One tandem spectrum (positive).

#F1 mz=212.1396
strong (>30%): 212.1401 [precursor]
medium (5-30%): 194.1294 [C10H16N3O+ (H2O lost)] 153.1023 [C8H13N2O+ (C2H5NO lost)] 96.0815 [C6H10N+] 126.1283 [C8H16N+ (C2H2N2O2 lost)] 125.1078 [C7H13N2+ (C3H5NO2 lost)] 85.0767 [C4H9N2+] 140.0822 [C6H10N3O+ (C4H8O lost)] 97.0765 [C5H9N2+] 167.1188 [C9H15N2O+ (CH3NO lost)]
Interpretation: Tentative composition C10H18N3O2+. Estimated probability 0.80. Eluted at 30 s.

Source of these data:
Mass spectrometer: Q Exactive
Run type: blank
Dataset: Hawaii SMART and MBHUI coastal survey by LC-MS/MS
